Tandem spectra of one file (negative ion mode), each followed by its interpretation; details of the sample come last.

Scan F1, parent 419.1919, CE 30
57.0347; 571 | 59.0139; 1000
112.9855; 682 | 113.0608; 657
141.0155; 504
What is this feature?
The ion is C19H31O10-. Another ion of the same compound would help confirm this. Confidence 0.98. Observed at 28.5 min.
Peak formulas, by exact mass: 57.0347: C3H5O-; 59.0139: C2H3O2-; 113.0608: C6H9O2-

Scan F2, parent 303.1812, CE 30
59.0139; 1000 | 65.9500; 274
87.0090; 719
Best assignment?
The ion is C15H27O6-. Confidence 0.93. Observed at 28.5 min.
Peak formulas, by exact mass: 59.0139: C2H3O2-; 87.0090: C3H3O3-

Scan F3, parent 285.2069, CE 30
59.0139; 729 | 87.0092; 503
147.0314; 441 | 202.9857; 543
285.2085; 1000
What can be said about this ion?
The ion is C16H29O4-. Confidence 0.94. Observed at 28.5 min.
Peak formulas, by exact mass: 59.0139: C2H3O2-; 87.0092: C3H3O3-; 285.2085: C16H29O4- precursor

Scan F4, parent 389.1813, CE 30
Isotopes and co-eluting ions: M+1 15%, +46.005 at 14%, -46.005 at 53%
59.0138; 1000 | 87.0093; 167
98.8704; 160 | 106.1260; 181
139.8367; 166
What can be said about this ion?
The ion is C18H29O9-. Confidence 0.92. Observed at 28.5 min.
Peak formulas, by exact mass: 59.0138: C2H3O2-; 87.0093: C3H3O3-

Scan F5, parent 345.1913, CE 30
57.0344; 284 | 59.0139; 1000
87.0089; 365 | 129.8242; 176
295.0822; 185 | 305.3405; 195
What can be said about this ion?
The ion is C17H29O7-. Confidence 0.98. Observed at 28.5 min.
Peak formulas, by exact mass: 57.0344: C3H5O-; 59.0139: C2H3O2-; 87.0089: C3H3O3-

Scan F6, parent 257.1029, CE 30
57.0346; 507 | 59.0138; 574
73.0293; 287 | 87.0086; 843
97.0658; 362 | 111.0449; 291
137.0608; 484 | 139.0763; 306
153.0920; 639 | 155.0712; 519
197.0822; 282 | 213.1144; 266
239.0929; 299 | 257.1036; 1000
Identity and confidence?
The ion is C12H17O6-. Confidence 0.99. Observed at 28.5 min.
Peak formulas, by exact mass: 57.0346: C3H5O-; 59.0138: C2H3O2-; 73.0293: C3H5O2-; 87.0086: C3H3O3-; 97.0658: C6H9O-; 111.0449: C6H7O2-; 137.0608: C8H9O2-; 139.0763: C8H11O2-; 153.0920: C9H13O2-; 155.0712: C8H11O3-; 197.0822: C10H13O4- loss of C2H4O2; 239.0929: C12H15O5- loss of H2O; 257.1036: C12H17O6- precursor

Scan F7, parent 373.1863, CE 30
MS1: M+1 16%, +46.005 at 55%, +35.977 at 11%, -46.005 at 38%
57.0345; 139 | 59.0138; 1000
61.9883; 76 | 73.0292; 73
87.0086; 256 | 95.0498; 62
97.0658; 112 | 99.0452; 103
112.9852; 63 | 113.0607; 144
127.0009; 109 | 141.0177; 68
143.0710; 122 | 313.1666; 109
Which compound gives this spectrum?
The ion is C18H29O8-. Confidence 1.00. Observed at 28.5 min.
Peak formulas, by exact mass: 57.0345: C3H5O-; 59.0138: C2H3O2-; 73.0292: C3H5O2-; 87.0086: C3H3O3-; 95.0498: C6H7O-; 97.0658: C6H9O-; 99.0452: C5H7O2-; 113.0607: C6H9O2-; 143.0710: C7H11O3-

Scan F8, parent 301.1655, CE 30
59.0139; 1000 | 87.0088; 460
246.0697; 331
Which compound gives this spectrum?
The ion is C15H25O6-. Confidence 0.93. Observed at 28.5 min.
Peak formulas, by exact mass: 59.0139: C2H3O2-; 87.0088: C3H3O3-

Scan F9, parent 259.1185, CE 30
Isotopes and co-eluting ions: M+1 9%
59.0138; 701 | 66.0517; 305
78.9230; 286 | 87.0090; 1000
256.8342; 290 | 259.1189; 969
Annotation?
The ion is C12H19O6-. Confidence 0.91. Observed at 28.5 min.
Peak formulas, by exact mass: 59.0138: C2H3O2-; 87.0090: C3H3O3-; 259.1189: C12H19O6- precursor

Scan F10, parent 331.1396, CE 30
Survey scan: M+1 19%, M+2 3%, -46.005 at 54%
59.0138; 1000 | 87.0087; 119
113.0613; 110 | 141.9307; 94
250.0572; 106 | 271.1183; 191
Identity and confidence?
The ion is C15H23O8-. Confidence 0.99. Observed at 28.5 min.
Peak formulas, by exact mass: 59.0138: C2H3O2-; 87.0087: C3H3O3-; 113.0613: C6H9O2-; 271.1183: C13H19O6- loss of C2H4O2

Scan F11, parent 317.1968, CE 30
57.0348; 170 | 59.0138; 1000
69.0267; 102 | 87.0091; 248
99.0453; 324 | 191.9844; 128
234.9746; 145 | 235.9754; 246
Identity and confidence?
The ion is C16H29O6-. Confidence 0.98. Observed at 28.5 min.
Peak formulas, by exact mass: 57.0348: C3H5O-; 59.0138: C2H3O2-; 87.0091: C3H3O3-; 99.0453: C5H7O2-

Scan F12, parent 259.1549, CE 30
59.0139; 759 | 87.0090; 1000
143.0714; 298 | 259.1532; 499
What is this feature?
The ion is C13H23O5-. Confidence 1.00. Observed at 28.5 min.
Peak formulas, by exact mass: 59.0139: C2H3O2-; 87.0090: C3H3O3-; 143.0714: C7H11O3-; 259.1532: C13H23O5- precursor

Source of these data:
Acquired on: Thermo Orbitrap ID-X Tribrid
Run type: pooled QC
Method: negative mode lipidomics, C18
This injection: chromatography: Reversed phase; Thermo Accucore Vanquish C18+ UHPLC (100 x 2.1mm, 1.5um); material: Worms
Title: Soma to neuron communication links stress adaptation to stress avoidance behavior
